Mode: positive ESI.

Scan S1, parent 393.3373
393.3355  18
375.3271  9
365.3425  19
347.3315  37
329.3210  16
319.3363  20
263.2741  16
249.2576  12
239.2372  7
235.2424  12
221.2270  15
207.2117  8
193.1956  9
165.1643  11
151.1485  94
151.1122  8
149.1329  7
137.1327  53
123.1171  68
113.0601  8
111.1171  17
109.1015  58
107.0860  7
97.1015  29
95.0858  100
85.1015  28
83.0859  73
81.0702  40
Ion formula C25H45O3+; adduct and structure open. Retention 11.2 min.
Annotated peaks: 393.3355 = C25H45O3+ precursor; 375.3271 = C25H43O2+ loss of H2O; 365.3425 = C24H45O2+ loss of CO; 347.3315 = C24H43O+ loss of CH2O2; 329.3210 = C24H41+ loss of CH2O2 + H2O; 319.3363 = C23H43+ loss of C2H2O3; 263.2741 = C19H35+ loss of C6H10O3; 249.2576 = C18H33+ loss of C7H12O3; 239.2372 = C16H31O+ loss of C9H14O2; 235.2424 = C17H31+ loss of C8H14O3; 221.2270 = C16H29+ loss of C9H16O3; 207.2117 = C15H27+ loss of C10H18O3; 193.1956 = C14H25+; 165.1643 = C12H21+; 151.1485 = C11H19+; 151.1122 = C10H15O+; 149.1329 = C11H17+; 137.1327 = C10H17+; 123.1171 = C9H15+; 113.0601 = C6H9O2+; 111.1171 = C8H15+; 109.1015 = C8H13+; 107.0860 = C8H11+; 97.1015 = C7H13+; 95.0858 = C7H11+; 85.1015 = C6H13+; 83.0859 = C6H11+; 81.0702 = C6H9+

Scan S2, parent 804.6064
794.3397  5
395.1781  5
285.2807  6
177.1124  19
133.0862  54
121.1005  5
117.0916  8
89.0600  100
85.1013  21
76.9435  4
Ion C40H86NO14+, likely [M+NH4]+ of C40H82O14; structure open. Retention 11.2 min.
Structure candidates for C40H82O14 [M+NH4]+, most likely first: CCCCCCCCCCCCCCOCCOCCOCCOCCOCCOCCOCCOCCOCCOCCOCCOCCOCCO, p=0.49; not listed, p=0.51
Annotated peaks: 177.1124 = C8H17O4+; 133.0862 = C6H13O3+; 121.1005 = C9H13+; 117.0916 = C6H13O2+; 89.0600 = C4H9O2+; 85.1013 = C6H13+

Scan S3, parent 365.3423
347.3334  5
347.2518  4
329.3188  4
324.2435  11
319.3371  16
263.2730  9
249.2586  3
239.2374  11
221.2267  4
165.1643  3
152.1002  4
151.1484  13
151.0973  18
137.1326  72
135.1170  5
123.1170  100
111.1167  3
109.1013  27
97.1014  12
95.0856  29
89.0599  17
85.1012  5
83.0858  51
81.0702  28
Ion formula C24H45O2+; adduct and structure open. Retention 11.3 min.
Annotated peaks: 319.3371 = C23H43+ loss of CH2O2; 263.2730 = C19H35+ loss of C5H10O2; 239.2374 = C16H31O+ loss of C8H14O; 151.1484 = C11H19+; 137.1326 = C10H17+; 135.1170 = C10H15+; 123.1170 = C9H15+; 109.1013 = C8H13+; 97.1014 = C7H13+; 95.0856 = C7H11+; 85.1012 = C6H13+; 83.0858 = C6H11+; 81.0702 = C6H9+

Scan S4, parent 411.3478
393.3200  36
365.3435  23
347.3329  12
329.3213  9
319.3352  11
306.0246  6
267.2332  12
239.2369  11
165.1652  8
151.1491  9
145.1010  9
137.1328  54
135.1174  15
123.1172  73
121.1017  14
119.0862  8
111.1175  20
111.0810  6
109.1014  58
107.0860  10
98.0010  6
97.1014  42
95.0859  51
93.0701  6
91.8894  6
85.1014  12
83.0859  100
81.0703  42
Ion formula C25H47O4+; adduct and structure open. Retention 11.3 min.
Annotated peaks: 365.3435 = C24H45O2+ loss of CH2O2; 329.3213 = C24H41+ loss of CH6O4; 319.3352 = C23H43+ loss of C2H4O4; 267.2332 = C17H31O2+ loss of C8H16O2; 239.2369 = C16H31O+ loss of C9H16O3; 151.1491 = C11H19+; 145.1010 = C11H13+; 137.1328 = C10H17+; 135.1174 = C10H15+; 123.1172 = C9H15+; 121.1017 = C9H13+; 119.0862 = C9H11+; 111.1175 = C8H15+; 111.0810 = C7H11O+; 109.1014 = C8H13+; 107.0860 = C8H11+; 97.1014 = C7H13+; 95.0859 = C7H11+; 93.0701 = C7H9+; 85.1014 = C6H13+; 83.0859 = C6H11+; 81.0703 = C6H9+

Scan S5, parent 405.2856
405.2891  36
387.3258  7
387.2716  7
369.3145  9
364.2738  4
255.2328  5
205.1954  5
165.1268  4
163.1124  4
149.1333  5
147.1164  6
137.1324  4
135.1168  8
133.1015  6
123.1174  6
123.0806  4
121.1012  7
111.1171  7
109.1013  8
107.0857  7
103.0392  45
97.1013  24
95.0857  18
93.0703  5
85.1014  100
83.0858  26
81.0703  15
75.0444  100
Tentative composition C21H41O7+. Retention 11.3 min.
Annotated peaks: 405.2891 = C21H41O7+ precursor; 255.2328 = C16H31O2+ loss of C5H10O5; 205.1954 = C15H25+; 165.1268 = C11H17O+; 163.1124 = C11H15O+; 149.1333 = C11H17+; 147.1164 = C11H15+; 137.1324 = C10H17+; 135.1168 = C10H15+; 133.1015 = C10H13+; 123.1174 = C9H15+; 123.0806 = C8H11O+; 121.1012 = C9H13+; 111.1171 = C8H15+; 109.1013 = C8H13+; 107.0857 = C8H11+; 103.0392 = C4H7O3+; 97.1013 = C7H13+; 95.0857 = C7H11+; 93.0703 = C7H9+; 85.1014 = C6H13+; 83.0858 = C6H11+; 81.0703 = C6H9+; 75.0444 = C3H7O2+

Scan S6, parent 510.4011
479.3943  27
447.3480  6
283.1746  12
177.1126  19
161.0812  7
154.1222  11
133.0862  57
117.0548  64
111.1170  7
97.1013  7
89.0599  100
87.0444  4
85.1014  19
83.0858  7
Ion C26H56NO8+, likely [M+NH4]+ of C26H52O8; structure open. Retention 11.3 min.
Annotated peaks: 283.1746 = C12H27O7+; 177.1126 = C8H17O4+; 161.0812 = C7H13O4+; 154.1222 = C9H16NO+; 133.0862 = C6H13O3+; 117.0548 = C5H9O3+; 111.1170 = C8H15+; 97.1013 = C7H13+; 89.0599 = C4H9O2+; 85.1014 = C6H13+; 83.0858 = C6H11+

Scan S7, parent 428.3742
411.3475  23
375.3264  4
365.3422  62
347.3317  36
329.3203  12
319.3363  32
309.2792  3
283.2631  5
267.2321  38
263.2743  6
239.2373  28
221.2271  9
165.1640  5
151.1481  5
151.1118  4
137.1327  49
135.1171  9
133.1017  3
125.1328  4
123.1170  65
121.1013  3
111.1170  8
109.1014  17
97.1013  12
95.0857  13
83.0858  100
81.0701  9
Ion formula C25H50NO4+; adduct and structure open. Retention 11.3 min.
Annotated peaks: 411.3475 = C25H47O4+ loss of NH3; 375.3264 = C25H43O2+ loss of 2 H2O + NH3; 365.3422 = C24H45O2+ loss of CH5NO2; 347.3317 = C24H43O+ loss of CH7NO3; 329.3203 = C24H41+ loss of CH9NO4; 319.3363 = C23H43+ loss of C2H7NO4; 283.2631 = C18H35O2+ loss of C7H15NO2; 267.2321 = C17H31O2+ loss of C8H19NO2; 263.2743 = C19H35+ loss of C6H15NO4; 239.2373 = C16H31O+ loss of C9H19NO3; 221.2271 = C16H29+; 165.1640 = C12H21+; 151.1481 = C11H19+; 151.1118 = C10H15O+; 137.1327 = C10H17+; 135.1171 = C10H15+; 123.1170 = C9H15+; 111.1170 = C8H15+; 109.1014 = C8H13+; 97.1013 = C7H13+; 95.0857 = C7H11+; 83.0858 = C6H11+; 81.0701 = C6H9+

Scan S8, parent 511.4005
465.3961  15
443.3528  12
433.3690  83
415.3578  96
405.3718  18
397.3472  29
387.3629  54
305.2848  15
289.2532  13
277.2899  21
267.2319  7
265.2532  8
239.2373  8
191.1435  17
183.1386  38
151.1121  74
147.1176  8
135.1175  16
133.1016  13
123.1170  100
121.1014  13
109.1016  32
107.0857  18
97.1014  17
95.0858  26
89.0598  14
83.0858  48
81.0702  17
Ion C30H55O6+, likely [M+H]+ of C30H54O6; structure open. Retention 11.4 min.
Annotated peaks: 465.3961 = C29H53O4+ loss of CH2O2; 443.3528 = C29H47O3+ loss of CH8O3; 433.3690 = C28H49O3+ loss of C2H6O3; 415.3578 = C28H47O2+ loss of C2H8O4; 405.3718 = C27H49O2+ loss of C3H6O4; 397.3472 = C28H45O+ loss of C2H10O5; 387.3629 = C27H47O+ loss of C3H8O5; 305.2848 = C21H37O+; 289.2532 = C20H33O+; 277.2899 = C20H37+; 267.2319 = C17H31O2+; 265.2532 = C18H33O+; 239.2373 = C16H31O+; 191.1435 = C13H19O+; 183.1386 = C11H19O2+; 151.1121 = C10H15O+; 147.1176 = C11H15+; 135.1175 = C10H15+; 133.1016 = C10H13+; 123.1170 = C9H15+; 121.1014 = C9H13+; 109.1016 = C8H13+; 107.0857 = C8H11+; 97.1014 = C7H13+; 95.0858 = C7H11+; 83.0858 = C6H11+; 81.0702 = C6H9+

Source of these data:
Source given for the study: environmental samples
Instrument: Q Exactive
Study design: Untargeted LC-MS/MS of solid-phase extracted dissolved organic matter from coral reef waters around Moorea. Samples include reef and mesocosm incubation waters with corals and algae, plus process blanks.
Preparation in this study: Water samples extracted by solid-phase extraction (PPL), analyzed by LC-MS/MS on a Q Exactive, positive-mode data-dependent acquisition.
Setting: coral reef, Moorea
Extract: solid-phase extraction (PPL)
Material: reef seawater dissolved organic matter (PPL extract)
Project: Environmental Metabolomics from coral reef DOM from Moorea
